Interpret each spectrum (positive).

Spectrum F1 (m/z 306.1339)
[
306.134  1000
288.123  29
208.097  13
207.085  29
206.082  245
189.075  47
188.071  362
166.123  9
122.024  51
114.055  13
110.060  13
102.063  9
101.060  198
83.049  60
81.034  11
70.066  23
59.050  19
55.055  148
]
Best ion formula, uncertain: C16H20NO5+. Retention time: 1.7 min.
Annotated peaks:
55.055: C4H7+
59.050: C3H7O+
70.066: C4H8N+
83.049: C5H7O+
101.060: C5H9O2+
122.024: C6H4NO2+
188.071: C11H10NO2+
206.082: C11H12NO3+
288.123: C16H18NO4+ (H2O lost)
306.134: C16H20NO5+ precursor

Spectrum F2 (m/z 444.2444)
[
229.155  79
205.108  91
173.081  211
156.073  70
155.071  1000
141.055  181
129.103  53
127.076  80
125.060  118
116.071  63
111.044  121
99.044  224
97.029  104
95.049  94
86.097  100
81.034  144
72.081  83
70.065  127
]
C18H38NO11+; most likely C18H34O11 as [M+NH4]+. No structure assigned. Likely class: Organooxygen compounds. Retention time: 1.9 min.
Annotated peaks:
81.034: C5H5O+
95.049: C6H7O+
97.029: C5H5O2+
99.044: C5H7O2+
111.044: C6H7O2+
125.060: C7H9O2+
127.076: C7H11O2+
141.055: C7H9O3+
155.071: C8H11O3+
173.081: C8H13O4+
205.108: C9H17O5+
Structure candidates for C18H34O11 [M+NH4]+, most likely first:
COCC1OC(OC2C(COC)OC(O)C(OC)C2OC)C(OC)C(OC)C1O, p=27%
COCC1OC(OC2C(CO)OC(O)C(OC)C2OC)C(OC)C(OC)C1OC, p=6%
other, p=67%

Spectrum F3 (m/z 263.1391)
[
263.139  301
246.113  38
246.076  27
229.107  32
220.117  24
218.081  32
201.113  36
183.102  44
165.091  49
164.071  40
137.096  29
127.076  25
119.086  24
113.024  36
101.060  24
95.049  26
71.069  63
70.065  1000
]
The ion is C14H19N2O3+. Likely class: Carboxylic acids and derivatives. Retention time: 1.5 min.
Annotated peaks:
70.065: C4H8N+
164.071: C9H10NO2+ (C5H9NO lost)
165.091: C10H13O2+ (C4H6N2O lost)
183.102: C10H15O3+ (C4H4N2 lost)
263.139: C14H19N2O3+ precursor

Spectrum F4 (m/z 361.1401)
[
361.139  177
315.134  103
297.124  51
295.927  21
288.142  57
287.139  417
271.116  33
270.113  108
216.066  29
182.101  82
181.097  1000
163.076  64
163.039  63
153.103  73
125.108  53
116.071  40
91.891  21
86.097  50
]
C18H21N2O6+; most likely C18H20N2O6 as [M+H]+. No structure assigned. Retention time: 1.7 min.
Annotated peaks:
86.097: C5H12N+
125.108: C7H13N2+
153.103: C8H13N2O+
163.039: C9H7O3+
163.076: C10H11O2+
181.097: C9H13N2O2+
270.113: C16H16NO3+ (C2H5NO3 lost)
287.139: C16H19N2O3+ (C2H2O3 lost)
297.124: C17H17N2O3+ (CH2O2 + H2O lost)
315.134: C17H19N2O4+ (CH2O2 lost)
361.139: C18H21N2O6+ precursor

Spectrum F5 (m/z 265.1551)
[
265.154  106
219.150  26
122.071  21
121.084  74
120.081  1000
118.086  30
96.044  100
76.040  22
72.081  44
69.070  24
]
Phenylalanylvaline, C14H20N2O3, [M+H]+, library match (level 2). SMILES CC(C)C(NC(=O)C(N)Cc1ccccc1)C(=O)O Stereochemistry is not determined. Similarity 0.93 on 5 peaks. Retention time: 1.7 min.
Annotated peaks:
72.081: C4H10N+ valine immonium
118.086: C5H12NO2+
120.081: C8H10N+ phenylalanine immonium
219.150: C13H19N2O+ (CH2O2 lost)
265.154: C14H21N2O3+ precursor

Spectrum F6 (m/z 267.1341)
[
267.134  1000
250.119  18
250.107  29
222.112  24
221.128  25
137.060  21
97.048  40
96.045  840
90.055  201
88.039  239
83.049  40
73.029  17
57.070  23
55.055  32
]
C13H19N2O4+; most likely C13H18N2O4 as [M+H]+. No structure assigned. Likely class: Carboxylic acids and derivatives. Retention time: 1.5 min.
Annotated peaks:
83.049: C5H7O+
88.039: C3H6NO2+
90.055: C3H8NO2+
96.045: C5H6NO+
267.134: C13H19N2O4+ precursor

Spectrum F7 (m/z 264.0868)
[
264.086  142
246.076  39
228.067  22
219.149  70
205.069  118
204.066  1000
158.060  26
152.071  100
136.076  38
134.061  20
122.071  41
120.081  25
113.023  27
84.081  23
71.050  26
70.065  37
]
C13H14NO5+; most likely C13H13NO5 as [M+H]+. No structure assigned. Retention time: 1.6 min.
Annotated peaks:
152.071: C8H10NO2+
204.066: C11H10NO3+ (C2H4O2 lost)
264.086: C13H14NO5+ precursor

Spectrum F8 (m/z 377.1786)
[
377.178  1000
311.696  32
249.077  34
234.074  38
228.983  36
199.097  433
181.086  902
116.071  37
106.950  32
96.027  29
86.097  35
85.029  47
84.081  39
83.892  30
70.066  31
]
No confident match or formula. Retention time: 1.6 min.

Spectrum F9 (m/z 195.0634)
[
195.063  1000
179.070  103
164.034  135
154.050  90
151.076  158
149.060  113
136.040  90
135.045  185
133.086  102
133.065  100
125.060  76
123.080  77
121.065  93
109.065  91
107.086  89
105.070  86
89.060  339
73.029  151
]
The ion is C8H12NaO4+. Another ion of the same compound would help confirm this. Retention time: 1.5 min.
Annotated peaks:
73.029: C3H5O2+
89.060: C4H9O2+
109.065: C7H9O+ (CH3NaO3 lost)
121.065: C8H9O+ (H3NaO3 lost)
125.060: C7H9O2+ (CH3NaO2 lost)
135.045: C8H7O2+ (H5NaO2 lost)
195.063: C8H12NaO4+ precursor

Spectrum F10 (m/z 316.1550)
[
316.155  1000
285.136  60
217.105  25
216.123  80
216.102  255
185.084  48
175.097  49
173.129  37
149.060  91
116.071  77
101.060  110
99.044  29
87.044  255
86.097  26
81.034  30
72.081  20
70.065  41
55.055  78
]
The ion is C18H22NO4+. Retention time: 1.7 min.
Annotated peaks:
55.055: C4H7+
70.065: C4H8N+
72.081: C4H10N+
81.034: C5H5O+
86.097: C5H12N+
87.044: C4H7O2+
99.044: C5H7O2+
101.060: C5H9O2+
116.071: C5H10NO2+
149.060: C9H9O2+
175.097: C8H15O4+
185.084: C12H11NO+•
216.102: C13H14NO2+
216.123: C10H18NO4+
285.136: C17H19NO3+•
316.155: C18H22NO4+ precursor

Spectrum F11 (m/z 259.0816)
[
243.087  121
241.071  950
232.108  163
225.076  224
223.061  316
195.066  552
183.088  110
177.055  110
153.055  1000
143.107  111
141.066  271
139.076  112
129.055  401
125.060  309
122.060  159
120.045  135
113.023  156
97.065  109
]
C11H15O7+; most likely C11H14O7 as [M+H]+. No structure assigned. Retention time: 1.9 min.
Annotated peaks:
97.065: C6H9O+
113.023: C5H5O3+
125.060: C7H9O2+
129.055: C6H9O3+
139.076: C8H11O2+
143.107: C8H15O2+
153.055: C8H9O3+
177.055: C10H9O3+ (CH6O4 lost)
195.066: C10H11O4+ (CH2O2 + H2O lost)
223.061: C11H11O5+ (2 H2O lost)
241.071: C11H13O6+ (H2O lost)

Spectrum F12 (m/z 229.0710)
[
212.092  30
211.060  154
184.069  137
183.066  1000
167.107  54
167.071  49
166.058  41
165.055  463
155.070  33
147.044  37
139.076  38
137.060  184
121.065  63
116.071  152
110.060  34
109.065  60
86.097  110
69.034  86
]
Formula C10H12O6 ([M+H]+), rings plus double bonds: 5. No structure assigned. Retention time: 1.6 min.
Annotated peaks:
69.034: C4H5O+
109.065: C7H9O+
121.065: C8H9O+
137.060: C8H9O2+ (C2H4O4 lost)
165.055: C9H9O3+ (CH2O2 + H2O lost)
167.071: C9H11O3+ (CH2O3 lost)
183.066: C9H11O4+ (CH2O2 lost)
211.060: C10H11O5+ (H2O lost)

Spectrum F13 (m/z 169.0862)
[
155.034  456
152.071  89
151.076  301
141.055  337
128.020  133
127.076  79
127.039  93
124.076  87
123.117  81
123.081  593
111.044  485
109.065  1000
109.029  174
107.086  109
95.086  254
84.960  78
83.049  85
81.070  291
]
No confident match or formula. Retention time: 2.0 min.

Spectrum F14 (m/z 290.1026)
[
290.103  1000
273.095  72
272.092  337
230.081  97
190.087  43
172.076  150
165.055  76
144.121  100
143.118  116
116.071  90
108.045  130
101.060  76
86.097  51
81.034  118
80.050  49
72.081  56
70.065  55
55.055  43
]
The ion is C15H16NO5+. Retention time: 2.0 min.
Annotated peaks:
55.055: C4H7+
70.065: C4H8N+
72.081: C4H10N+
80.050: C5H6N+
81.034: C5H5O+
101.060: C5H9O2+
108.045: C6H6NO+
116.071: C5H10NO2+
165.055: C9H9O3+
172.076: C11H10NO+
190.087: C11H12NO2+
230.081: C13H12NO3+ (C2H4O2 lost)
272.092: C15H14NO4+ (H2O lost)
290.103: C15H16NO5+ precursor

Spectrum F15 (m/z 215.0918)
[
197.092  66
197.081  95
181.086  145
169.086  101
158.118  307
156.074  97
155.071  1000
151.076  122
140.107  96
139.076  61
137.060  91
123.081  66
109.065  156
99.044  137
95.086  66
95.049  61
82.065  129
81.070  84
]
C10H15O5+; most likely C10H14O5 as [M+H]+. No structure assigned. Retention time: 1.8 min.
Annotated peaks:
81.070: C6H9+
95.049: C6H7O+
95.086: C7H11+
99.044: C5H7O2+
109.065: C7H9O+
123.081: C8H11O+ (C2H4O4 lost)
137.060: C8H9O2+ (C2H6O3 lost)
139.076: C8H11O2+ (C2H4O3 lost)
151.076: C9H11O2+ (CH2O2 + H2O lost)
155.071: C8H11O3+ (C2H4O2 lost)
169.086: C9H13O3+ (CH2O2 lost)
197.081: C10H13O4+ (H2O lost)

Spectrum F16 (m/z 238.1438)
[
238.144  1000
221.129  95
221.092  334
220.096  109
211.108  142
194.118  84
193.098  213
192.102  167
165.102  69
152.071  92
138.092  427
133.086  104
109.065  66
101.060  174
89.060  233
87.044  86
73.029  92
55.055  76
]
The ion is C13H20NO3+. Retention time: 1.8 min.
Annotated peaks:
55.055: C4H7+
73.029: C3H5O2+
87.044: C4H7O2+
101.060: C5H9O2+
109.065: C7H9O+
138.092: C8H12NO+
152.071: C8H10NO2+ (C5H10O lost)
192.102: C11H14NO2+ (C2H6O lost)
194.118: C11H16NO2+ (C2H4O lost)
238.144: C13H20NO3+ precursor

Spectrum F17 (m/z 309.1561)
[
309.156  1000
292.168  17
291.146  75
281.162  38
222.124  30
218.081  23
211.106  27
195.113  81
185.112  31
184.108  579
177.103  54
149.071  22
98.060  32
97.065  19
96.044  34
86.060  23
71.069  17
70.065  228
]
Best ion formula, uncertain: C14H21N4O4+. Retention time: 1.7 min.
Annotated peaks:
70.065: C4H8N+
86.060: C4H8NO+
96.044: C5H6NO+
98.060: C5H8NO+
177.103: C10H13N2O+
184.108: C8H14N3O2+
195.113: C10H15N2O2+
222.124: C11H16N3O2+ (C3H5NO2 lost)
281.162: C13H21N4O3+ (CO lost)
291.146: C14H19N4O3+ (H2O lost)
309.156: C14H21N4O4+ precursor
Structure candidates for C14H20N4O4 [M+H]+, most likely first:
O=C1NCC(=O)N2CCCC2C(=O)NCC(=O)N2CCCC12, p=34%
O=C1CNC(=O)C2CCCN2C(=O)C2CCCN2C(=O)CN1 (in silico), p=6%
other, p=60%

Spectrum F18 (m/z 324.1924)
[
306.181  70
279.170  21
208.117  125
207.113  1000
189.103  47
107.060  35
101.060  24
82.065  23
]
Best ion formula, uncertain: C16H26N3O4+. Retention time: 1.9 min.
Annotated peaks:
189.103: C11H13N2O+
207.113: C11H15N2O2+
306.181: C16H24N3O3+ (H2O lost)

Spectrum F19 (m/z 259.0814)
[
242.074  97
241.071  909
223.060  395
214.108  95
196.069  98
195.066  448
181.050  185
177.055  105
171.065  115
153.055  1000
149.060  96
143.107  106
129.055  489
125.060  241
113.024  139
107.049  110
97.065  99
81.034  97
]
The ion is C11H15O7+. Retention time: 1.4 min.
Annotated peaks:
81.034: C5H5O+
97.065: C6H9O+
107.049: C7H7O+
113.024: C5H5O3+
125.060: C7H9O2+
129.055: C6H9O3+
143.107: C8H15O2+
149.060: C9H9O2+
153.055: C8H9O3+
171.065: C8H11O4+ (C3H4O3 lost)
177.055: C10H9O3+ (CH6O4 lost)
181.050: C9H9O4+ (C2H6O3 lost)
195.066: C10H11O4+ (CH2O2 + H2O lost)
223.060: C11H11O5+ (2 H2O lost)
241.071: C11H13O6+ (H2O lost)

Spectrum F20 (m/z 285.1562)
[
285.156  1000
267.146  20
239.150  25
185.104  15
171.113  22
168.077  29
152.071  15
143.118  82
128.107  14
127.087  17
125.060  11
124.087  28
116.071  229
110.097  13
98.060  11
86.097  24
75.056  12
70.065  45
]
Best ion formula, uncertain: C12H21N4O4+. Likely class: Carboxylic acids and derivatives. Retention time: 1.8 min.
Annotated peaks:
70.065: C4H8N+
75.056: C2H7N2O+
86.097: C5H12N+
98.060: C5H8NO+
110.097: C7H12N+
116.071: C5H10NO2+
124.087: C6H10N3+
125.060: C7H9O2+
127.087: C6H11N2O+
128.107: C7H14NO+
143.118: C7H15N2O+
152.071: C8H10NO2+
168.077: C7H10N3O2+
171.113: C8H15N2O2+
185.104: C7H13N4O2+
239.150: C11H19N4O2+ (CH2O2 lost)
267.146: C12H19N4O3+ (H2O lost)
285.156: C12H21N4O4+ precursor

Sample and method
Organism: Homo sapiens
MS platform: Q Exactive
Study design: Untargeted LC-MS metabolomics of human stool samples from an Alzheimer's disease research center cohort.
This injection: material: stool
Title: U19 Stanford ADRC Samples
Keywords: metabolomics, stool samples
Accession: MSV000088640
